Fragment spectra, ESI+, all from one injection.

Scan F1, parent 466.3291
294.315  100 [C20H40N+]
312.326  40 [C20H42NO+]
466.330  18 [C23H49NO6P+ precursor]
448.318  15 [C23H47NO5P+ (H2O lost)]
84.081  11 [C5H10N+]
295.318  8
155.010  6 [C3H8O5P+]
392.292  5 [C20H43NO4P+ (C3H6O2 lost)]
ID: Ion C23H49NO6P+, likely [M+H]+ of C23H48NO6P; structure open. Likely class: Glycerophospholipids. (p = 0.96). Eluted at 7.0 min.
Possible structures for C23H48NO6P [M+H]+ (probability): CCCCCCCCC=CCCCCCCCCNCCOP(=O)(O)OCC(O)CO (in silico): 0.09; not listed: 0.91

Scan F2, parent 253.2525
57.071  100 [C4H9+]
71.086  97 [C5H11+]
81.071  70 [C6H9+]
141.128  67 [C9H17O+]
67.055  38 [C5H7+]
95.086  37 [C7H11+]
123.117  35 [C9H15+]
109.102  34 [C8H13+]
253.252  28 [C17H33O+ precursor]
83.086  18 [C6H11+]
97.102  18 [C7H13+]
69.071  17 [C5H9+]
55.055  11 [C4H7+]
73.066  9 [C4H9O+]
111.117  7 [C8H15+]
235.243  7 [C17H31+ (H2O lost)]
137.133  6 [C10H17+]
85.065  4 [C5H9O+]
151.148  4 [C11H19+]
71.050  4 [C4H7O+]
ID: Composition C17H33O+; not identified further. Likely class: Fatty Acyls. (p = 1.00). Eluted at 7.1 min.

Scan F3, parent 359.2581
191.107  100 [C12H15O2+]
151.075  55 [C9H11O2+]
205.122  31 [C13H17O2+]
177.091  30 [C11H13O2+]
175.112  22 [C12H15O+]
359.257  19 [C23H35O3+ precursor]
81.071  18 [C6H9+]
95.086  16 [C7H11+]
135.117  15 [C10H15+]
149.133  12 [C11H17+]
189.127  11 [C13H17O+]
121.101  11 [C9H13+]
109.102  10 [C8H13+]
107.086  7 [C8H11+]
123.117  6 [C9H15+]
161.096  6 [C11H13O+]
192.110  6
83.086  5 [C6H11+]
93.070  5 [C7H9+]
69.071  5 [C5H9+]
135.081  5 [C9H11O+]
163.148  5 [C12H19+]
163.112  5 [C11H15O+]
217.122  5 [C14H17O2+]
313.253  4 [C22H33O+ (CH2O2 lost)]
187.112  4 [C13H15O+]
ID: Composition C23H35O3+; not identified further. (p = 1.00). Eluted at 6.8 min.

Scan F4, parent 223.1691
109.101  100 [C8H13+]
95.086  81 [C7H11+]
163.148  66 [C12H19+ (C2H4O2 lost)]
205.159  65 [C14H21O+ (H2O lost)]
187.148  47 [C14H19+ (2 H2O lost)]
223.169  46 [C14H23O2+ precursor]
81.070  41 [C6H9+]
107.086  39 [C8H11+]
121.101  30 [C9H13+]
135.080  29 [C9H11O+ (C5H12O lost)]
69.071  27 [C5H9+]
149.024  24
155.974  23
200.972  21
149.096  20 [C10H13O+ (C4H10O lost)]
204.843  19
123.081  18 [C8H11O+]
88.096  17
217.015  17
167.108  17 [C10H15O2+ (C4H8 lost)]
ID: Composition C14H23O2+; not identified further. (p = 1.00). Eluted at 6.7 min.
Possible structures for C14H22O2 [M+H]+ (probability): CC12CCC3CCCCC3(C)C1CC(=O)O2: 0.12; 13-ethyl-1-oxacyclotrideca-6,9-dien-2-one, CCC1CCC=CCC=CCCCC(=O)O1: 0.06; 2,6,6-trimethyl-8-oxatricyclo[5.4.1.01,5]dodecan-9-one, CC1CCC2C(C)(C)C3CC12CCC(=O)O3: 0.05; not listed: 0.77

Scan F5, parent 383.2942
383.293  100 [C26H39O2+ precursor]
187.148  24 [C14H19+]
109.102  20 [C8H13+]
95.086  18 [C7H11+]
299.200  18 [C20H27O2+ (C6H12 lost)]
147.117  15 [C11H15+]
173.133  15 [C13H17+]
107.086  15 [C8H11+]
241.195  14 [C18H25+]
145.101  14 [C11H13+]
135.117  12 [C10H15+]
159.117  12 [C12H15+]
287.200  11 [C19H27O2+ (C7H12 lost)]
55.055  11 [C4H7+]
119.086  11 [C9H11+]
157.101  11 [C12H13+]
282.234  11 [C21H30+•]
213.163  11
185.133  9 [C14H17+]
97.101  9 [C7H13+]
121.102  9 [C9H13+]
123.117  9 [C9H15+]
175.148  9 [C13H19+]
227.179  8 [C17H23+]
313.214  8
161.133  8 [C12H17+]
81.071  8 [C6H9+]
69.071  8 [C5H9+]
201.165  8 [C15H21+]
211.148  8 [C16H19+]
133.101  7 [C10H13+]
365.321  7
93.070  7 [C7H9+]
358.657  6
ID: Composition C26H39O2+; not identified further. (p = 0.99). Eluted at 6.7 min.
Possible structures for C26H42O4 [M+H-2H2O]+ (probability): CC=C1C(O)C2C(CCC3(C)C(C(C)CCC(=O)O)CCC23)C2(C)CCC(O)CC12: 0.13; COC(=O)C(C)C1CCC2(C)C3=C(CC(O)C12C)C1(C)CCC(O)C(C)(C)C1CC3: 0.05; not listed: 0.82

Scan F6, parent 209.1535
149.133  100 [C11H17+ (C2H4O2 lost)]
95.086  95 [C7H11+]
107.086  39 [C8H11+]
209.153  31 [C13H21O2+ precursor]
81.071  31 [C6H9+]
191.143  31 [C13H19O+ (H2O lost)]
93.070  29 [C7H9+]
173.133  18 [C13H17+ (2 H2O lost)]
109.101  17 [C8H13+]
121.102  17 [C9H13+ (C4H8O2 lost)]
147.117  14 [C11H15+ (C2H6O2 lost)]
135.081  11 [C9H11O+ (C4H10O lost)]
55.055  10 [C4H7+]
117.959  8
167.106  7 [C10H15O2+ (C3H6 lost)]
163.148  7 [C12H19+ (CH2O2 lost)]
133.101  7 [C10H13+ (C3H8O2 lost)]
150.137  7
67.055  7 [C5H7+]
101.060  7 [C5H9O2+]
135.970  6
144.829  6
142.870  5
107.910  5
83.086  5 [C6H11+]
ID: Composition C13H21O2+; not identified further. (p = 1.00). Eluted at 6.7 min.

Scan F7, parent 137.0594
137.060  100 [C8H9O2+ precursor]
109.065  42 [C7H9O+ (CO lost)]
81.071  42 [C6H9+ (C2O2 lost)]
128.951  26
55.935  20
79.055  12 [C6H7+ (C2H2O2 lost)]
95.086  7
88.969  5
69.034  4 [C4H5O+ (C4H4O lost)]
111.969  4
91.055  4 [C7H7+ (CH2O2 lost)]
67.055  4 [C5H7+ (C3H2O2 lost)]
109.101  3
113.032  3
51.069  2
ID: Composition C8H9O2+; not identified further. (p = 1.00). Eluted at 7.1 min.

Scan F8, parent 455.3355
455.335  100 [C24H48NaO6+ precursor]
115.037  39 [C3H8NaO3+]
363.286  3
ID: Ion C24H48NaO6+, likely [M+Na]+ of C24H48O6; structure open. (p = 1.00). Eluted at 7.0 min.

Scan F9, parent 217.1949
217.195  100 [C16H25+ precursor]
121.102  31 [C9H13+ (C7H12 lost)]
95.086  24 [C7H11+]
161.133  22 [C12H17+ (C4H8 lost)]
135.117  21 [C10H15+ (C6H10 lost)]
147.117  21 [C11H15+ (C5H10 lost)]
109.102  19 [C8H13+]
107.086  18 [C8H11+]
80.948  14
119.086  13 [C9H11+ (C7H14 lost)]
175.149  11 [C13H19+ (C3H6 lost)]
81.071  11 [C6H9+]
57.071  9 [C4H9+]
166.928  8
56.924  7
ID: Composition C16H25+; not identified further. (p = 1.00). Eluted at 6.7 min.

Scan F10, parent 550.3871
184.073  100 [C5H15NO4P+]
104.107  76 [C5H14NO+]
86.097  21 [C5H12N+]
125.000  9 [C2H6O4P+]
163.966  7
225.899  6
60.082  5 [C3H10N+]
ID: LPC 20:1, C28H56NO7P, [M+H]+; lysophosphatidylcholine by its class-specific fragments. The chain is known only by its carbons and double bonds. Eluted at 7.0 min.

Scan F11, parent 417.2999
165.091  100 [C10H13O2+]
399.289  18 [C26H39O3+ (H2O lost)]
149.096  14 [C10H13O+]
205.123  13 [C13H17O2+]
177.091  13 [C11H13O2+]
191.107  13 [C12H15O2+]
81.070  9 [C6H9+]
95.086  9 [C7H11+]
203.107  9 [C13H15O2+]
163.112  7 [C11H15O+]
417.299  7 [C26H41O4+ precursor]
175.112  6 [C12H15O+]
199.112  6 [C14H15O+]
83.086  5 [C6H11+]
69.071  5 [C5H9+]
107.086  5 [C8H11+]
135.117  4 [C10H15+]
109.101  4 [C8H13+]
97.102  4 [C7H13+]
93.070  4 [C7H9+]
231.138  4 [C15H19O2+]
ID: Composition C26H41O4+; not identified further. Likely class: Prenol lipids. (p = 1.00). Eluted at 7.0 min.

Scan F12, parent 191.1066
191.107  100 [C12H15O2+ precursor]
135.117  14 [C10H15+ (C2O2 lost)]
167.055  13
176.083  12 [C11H12O2+•]
95.086  12 [C7H11+ (C5H4O2 lost)]
163.112  11 [C11H15O+ (CO lost)]
121.101  9 [C9H13+ (C3H2O2 lost)]
149.023  9
145.101  9 [C11H13+ (CH2O2 lost)]
169.035  8
168.056  8
109.102  8 [C8H13+ (C4H2O2 lost)]
173.097  8 [C12H13O+ (H2O lost)]
111.044  7 [C6H7O2+ (C6H8 lost)]
135.080  7 [C9H11O+ (C3H4O lost)]
107.086  6 [C8H11+ (C4H4O2 lost)]
81.071  5 [C6H9+]
149.045  5
67.055  5 [C5H7+]
150.027  5
173.132  5
133.065  5 [C9H9O+ (C3H6O lost)]
170.034  4
147.117  3 [C11H15+ (CO2 lost)]
128.082  3
91.974  3
57.043  2
53.953  2
ID: Composition C12H15O2+; not identified further. (p = 0.99). Eluted at 6.7 min.

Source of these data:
Species: Rattus norvegicus
Acquired on: Q Exactive
Sample metadata: sleep: ad libitum; method: C18 reverse phase, positive mode, Q Exactive; treatment: control diet; strain: Sprague Dawley; material: feces; extract: methanol-water methanol-water (1:1); time: time point 3; latitude and longitude as deposited: 42.06 N, 87.67 W
Title: ONR Primary - Stool and Plasma
Accession: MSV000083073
